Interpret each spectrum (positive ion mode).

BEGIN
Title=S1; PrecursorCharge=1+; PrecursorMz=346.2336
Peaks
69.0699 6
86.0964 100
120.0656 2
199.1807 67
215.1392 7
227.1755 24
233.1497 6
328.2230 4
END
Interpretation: Ion C16H32N3O5+, likely [M+H]+ of C16H31N3O5; structure open. Estimated probability 1.00. It comes off at 4.7 min.

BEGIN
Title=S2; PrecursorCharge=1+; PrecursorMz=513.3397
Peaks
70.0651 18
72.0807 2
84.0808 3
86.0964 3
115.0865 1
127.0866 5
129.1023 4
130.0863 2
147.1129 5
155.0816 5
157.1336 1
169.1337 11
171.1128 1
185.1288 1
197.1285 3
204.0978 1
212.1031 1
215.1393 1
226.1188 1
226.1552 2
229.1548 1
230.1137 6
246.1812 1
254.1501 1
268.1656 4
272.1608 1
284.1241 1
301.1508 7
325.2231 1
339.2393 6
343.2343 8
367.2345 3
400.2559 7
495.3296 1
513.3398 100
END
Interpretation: Ion C24H45N6O6+, likely [M+H]+ of C24H44N6O6; structure open. Likely class: Polypeptides. Estimated probability 1.00. It comes off at 4.7 min.

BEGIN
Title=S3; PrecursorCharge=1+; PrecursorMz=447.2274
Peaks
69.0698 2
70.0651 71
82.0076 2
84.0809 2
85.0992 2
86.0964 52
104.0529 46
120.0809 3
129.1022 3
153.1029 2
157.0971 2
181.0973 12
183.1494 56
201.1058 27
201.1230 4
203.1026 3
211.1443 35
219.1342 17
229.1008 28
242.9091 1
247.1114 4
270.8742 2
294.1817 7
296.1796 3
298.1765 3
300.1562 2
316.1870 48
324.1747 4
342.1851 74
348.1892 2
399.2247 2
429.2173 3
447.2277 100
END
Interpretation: Ion C19H35N4O6S+, likely [M+H]+ of C19H34N4O6S; structure open. Estimated probability 0.99. It comes off at 4.7 min.
Chance of each structure for C19H34N4O6S [M+H]+: CCC(C)C(NC(=O)C1CCCN1C(=O)C(N)CCSC)C(=O)NC(CO)C(=O)O (in silico) (0.08); CSCCC(N)C(=O)N1CCCC1C(=O)NC(CC(C)C)C(=O)NC(CO)C(=O)O (in silico) (0.06); something else (0.86)

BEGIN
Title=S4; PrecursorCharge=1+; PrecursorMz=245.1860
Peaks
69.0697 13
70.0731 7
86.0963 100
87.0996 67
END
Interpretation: Ion C12H25N2O3+, likely [M+H]+ of C12H24N2O3; structure open. Estimated probability 0.94. It comes off at 4.7 min.
Chance of each structure for C12H24N2O3 [M+H]+: Isoleucylisoleucine, CCC(C)C(N)C(=O)NC(C(=O)O)C(C)CC (0.06); Leucylleucine, CC(C)CC(N)C(=O)NC(CC(C)C)C(=O)O (0.05); H-Leu-Ile-OH, CCC(C)C(NC(=O)C(N)CC(C)C)C(=O)O (0.05); H-Ile-Leu-OH, CCC(C)C(N)C(=O)NC(CC(C)C)C(=O)O (0.04); something else (0.80)

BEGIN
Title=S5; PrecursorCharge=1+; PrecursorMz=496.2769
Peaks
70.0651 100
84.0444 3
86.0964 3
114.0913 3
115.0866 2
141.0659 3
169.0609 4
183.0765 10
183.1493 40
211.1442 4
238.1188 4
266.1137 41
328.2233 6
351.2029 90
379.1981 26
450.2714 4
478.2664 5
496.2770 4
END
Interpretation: Ion C23H38N5O7+, likely [M+H]+ of C23H37N5O7; structure open. Estimated probability 0.94. It comes off at 4.8 min.
Chance of each structure for C23H37N5O7 [M+H]+: CCC(C)C(NC(=O)C1CCCN1C(=O)CNC(=O)C1CCC(=O)N1)C(=O)NC(C(=O)O)C(C)C (in silico) (0.08); CC(C)CC(NC(=O)C1CCCN1C(=O)CNC(=O)C1CCC(=O)N1)C(=O)NC(C(=O)O)C(C)C (in silico) (0.06); something else (0.86)

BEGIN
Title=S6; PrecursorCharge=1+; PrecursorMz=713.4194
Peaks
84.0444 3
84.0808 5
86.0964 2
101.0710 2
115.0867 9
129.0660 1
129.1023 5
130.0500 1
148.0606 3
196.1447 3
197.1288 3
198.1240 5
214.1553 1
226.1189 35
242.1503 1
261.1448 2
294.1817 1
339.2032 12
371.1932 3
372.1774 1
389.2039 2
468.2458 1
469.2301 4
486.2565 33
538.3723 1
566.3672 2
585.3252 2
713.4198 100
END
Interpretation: The ion is C32H57N8O10+. Estimated probability 0.99. It comes off at 4.8 min.

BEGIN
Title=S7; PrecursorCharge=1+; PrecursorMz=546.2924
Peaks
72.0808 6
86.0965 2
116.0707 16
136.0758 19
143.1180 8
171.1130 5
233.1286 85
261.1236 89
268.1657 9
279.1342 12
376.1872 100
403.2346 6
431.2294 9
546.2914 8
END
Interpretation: Ion C27H40N5O7+, likely [M+H]+ of C27H39N5O7; structure open. Estimated probability 0.98. It comes off at 4.8 min.
Chance of each structure for C27H39N5O7 [M+H]+: CC(N)C(=O)NC(C(=O)N1CCCC1C(=O)NC(Cc1ccc(O)cc1)C(=O)N1CCCC1C(=O)O)C(C)C (0.09); CCC(C)C(NC(=O)CN)C(=O)N1CCCC1C(=O)NC(Cc1ccc(O)cc1)C(=O)N1CCCC1C(=O)O (in silico) (0.03); something else (0.88)

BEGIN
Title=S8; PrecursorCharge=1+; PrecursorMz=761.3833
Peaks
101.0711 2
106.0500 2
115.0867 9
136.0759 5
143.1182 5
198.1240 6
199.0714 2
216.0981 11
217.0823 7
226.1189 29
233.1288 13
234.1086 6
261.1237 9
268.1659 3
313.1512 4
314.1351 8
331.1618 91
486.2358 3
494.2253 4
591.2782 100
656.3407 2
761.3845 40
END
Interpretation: Ion C35H53N8O11+, likely [M+H]+ of C35H52N8O11; structure open. Estimated probability 0.98. It comes off at 4.8 min.

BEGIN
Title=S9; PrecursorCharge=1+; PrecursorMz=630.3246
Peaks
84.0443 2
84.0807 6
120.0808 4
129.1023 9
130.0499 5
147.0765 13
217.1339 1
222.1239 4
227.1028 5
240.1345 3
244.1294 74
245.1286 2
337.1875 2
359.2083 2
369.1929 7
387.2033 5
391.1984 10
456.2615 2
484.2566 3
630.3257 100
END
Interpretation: Ion C30H44N7O8+, likely [M+H]+ of C30H43N7O8; structure open. Estimated probability 0.96. It comes off at 4.8 min.
Chance of each structure for C30H43N7O8 [M+H]+: NCCCCC(NC(=O)C1CCC(=O)N1)C(=O)NC(Cc1ccccc1)C(=O)N1CCCC1C(=O)NC(CCC(N)=O)C(=O)O (in silico) (0.23); something else (0.77)

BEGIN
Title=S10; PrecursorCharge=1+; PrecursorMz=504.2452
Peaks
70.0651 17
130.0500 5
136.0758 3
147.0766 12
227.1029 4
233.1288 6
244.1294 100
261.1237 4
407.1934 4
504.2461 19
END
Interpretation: Ion C24H34N5O7+, likely [M+H]+ of C24H33N5O7; structure open. Likely class: Polypeptides. Estimated probability 0.99. It comes off at 4.9 min.
Chance of each structure for C24H33N5O7 [M+H]+: NC(=O)CCC(NC(=O)C1CCCN1C(=O)C(Cc1ccc(O)cc1)NC(=O)C1CCCN1)C(=O)O (in silico) (0.23); something else (0.77)

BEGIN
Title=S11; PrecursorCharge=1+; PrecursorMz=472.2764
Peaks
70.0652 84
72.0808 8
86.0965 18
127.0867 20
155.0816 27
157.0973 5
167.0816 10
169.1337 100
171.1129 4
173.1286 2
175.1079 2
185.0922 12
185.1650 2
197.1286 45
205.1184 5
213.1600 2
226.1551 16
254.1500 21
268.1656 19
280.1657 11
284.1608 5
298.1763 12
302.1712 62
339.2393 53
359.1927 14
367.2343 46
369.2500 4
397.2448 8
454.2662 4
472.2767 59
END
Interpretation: Ion C21H38N5O7+, likely [M+H]+ of C21H37N5O7; structure open. Likely class: Polypeptides. Estimated probability 0.93. It comes off at 4.9 min.
Chance of each structure for C21H37N5O7 [M+H]+: CC(C)CC(N)C(=O)NCC(=O)N1CCCC1C(=O)NC(C(=O)NC(CO)C(=O)O)C(C)C (in silico) (0.05); CCC(C)C(N)C(=O)NCC(=O)N1CCCC1C(=O)NC(C(=O)NC(CO)C(=O)O)C(C)C (in silico) (0.05); something else (0.90)

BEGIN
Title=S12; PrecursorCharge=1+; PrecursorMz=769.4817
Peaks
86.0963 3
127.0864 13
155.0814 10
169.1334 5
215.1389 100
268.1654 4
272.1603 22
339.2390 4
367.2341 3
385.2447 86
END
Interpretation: The ion is C36H65N8O10+. Likely class: Polypeptides. Estimated probability 0.99. It comes off at 4.9 min.

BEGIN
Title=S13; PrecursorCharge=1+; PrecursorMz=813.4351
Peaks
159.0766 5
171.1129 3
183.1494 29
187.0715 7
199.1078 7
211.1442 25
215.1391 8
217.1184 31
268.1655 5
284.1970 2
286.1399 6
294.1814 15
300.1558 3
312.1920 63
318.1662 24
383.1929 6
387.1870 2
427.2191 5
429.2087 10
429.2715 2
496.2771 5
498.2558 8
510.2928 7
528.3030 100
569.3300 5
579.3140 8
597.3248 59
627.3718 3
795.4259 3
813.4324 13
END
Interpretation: Ion C36H61N8O13+, likely [M+H]+ of C36H60N8O13; structure open. Estimated probability 0.94. It comes off at 4.9 min.

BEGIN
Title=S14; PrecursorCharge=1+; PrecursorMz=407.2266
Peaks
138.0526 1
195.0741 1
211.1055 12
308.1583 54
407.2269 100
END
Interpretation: Ion C18H32N4NaO5+, likely [M+Na]+ of C18H32N4O5; structure open. Estimated probability 1.00. It comes off at 4.9 min.
Chance of each structure for C18H32N4O5 [M+Na]+: CCC(C)C(N)C(=O)NCC(=O)N1CCCC1C(=O)NC(C(=O)O)C(C)C (in silico) (0.12); CC(C)CC(N)C(=O)NCC(=O)N1CCCC1C(=O)NC(C(=O)O)C(C)C (in silico) (0.12); something else (0.76)

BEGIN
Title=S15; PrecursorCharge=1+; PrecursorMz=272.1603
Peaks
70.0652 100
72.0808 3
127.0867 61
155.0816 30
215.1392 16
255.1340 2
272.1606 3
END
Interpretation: The ion is C12H22N3O4+. Estimated probability 1.00. It comes off at 4.9 min.

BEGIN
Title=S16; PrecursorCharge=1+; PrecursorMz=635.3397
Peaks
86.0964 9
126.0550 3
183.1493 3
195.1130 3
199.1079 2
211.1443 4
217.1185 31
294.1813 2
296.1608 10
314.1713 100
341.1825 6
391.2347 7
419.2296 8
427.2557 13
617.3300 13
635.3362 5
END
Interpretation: Ion C30H47N6O9+, likely [M+H]+ of C30H46N6O9; structure open. Estimated probability 0.94. It comes off at 4.9 min.
Chance of each structure for C30H46N6O9 [M+H]+: CC(C)CC(NC(=O)C1CCCN1C(=O)C1CCC(=O)N1)C(=O)N1CCCC1C(=O)N1CCCC1C(=O)NC(C(=O)O)C(C)O (in silico) (0.13); CCC(C)C(NC(=O)C1CCCN1C(=O)C1CCC(=O)N1)C(=O)N1CCCC1C(=O)N1CCCC1C(=O)NC(C(=O)O)C(C)O (in silico) (0.03); something else (0.84)

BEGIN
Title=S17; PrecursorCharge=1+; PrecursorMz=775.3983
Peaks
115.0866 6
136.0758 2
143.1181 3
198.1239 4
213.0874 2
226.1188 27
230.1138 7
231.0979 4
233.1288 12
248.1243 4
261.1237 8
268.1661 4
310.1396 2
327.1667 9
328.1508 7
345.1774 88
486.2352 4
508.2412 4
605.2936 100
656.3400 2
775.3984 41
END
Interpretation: Ion C36H55N8O11+, likely [M+H]+ of C36H54N8O11; structure open. Estimated probability 0.90. It comes off at 5.0 min.

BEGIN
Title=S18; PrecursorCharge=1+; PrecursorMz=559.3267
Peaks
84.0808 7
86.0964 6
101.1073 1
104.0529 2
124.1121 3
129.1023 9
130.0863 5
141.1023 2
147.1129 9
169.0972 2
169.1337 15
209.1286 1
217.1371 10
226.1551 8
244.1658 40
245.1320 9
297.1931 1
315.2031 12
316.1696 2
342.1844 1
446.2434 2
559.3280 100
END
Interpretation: Ion C25H47N6O6S+, likely [M+H]+ of C25H46N6O6S; structure open. Estimated probability 0.98. It comes off at 5.0 min.

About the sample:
Species: Bifidobacterium longum
Instrument: Orbitrap Fusion Lumos
Preparation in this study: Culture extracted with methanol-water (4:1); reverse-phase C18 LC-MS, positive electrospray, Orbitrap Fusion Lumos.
Run details: method: C18 reverse phase, positive ESI, Orbitrap Fusion Lumos; treatment: GR-7 (bile salt hydrolase inhibitor) with cholic acid and deoxycholic acid; extract: methanol-water (4:1); time: 8 hours; material: culture
Project: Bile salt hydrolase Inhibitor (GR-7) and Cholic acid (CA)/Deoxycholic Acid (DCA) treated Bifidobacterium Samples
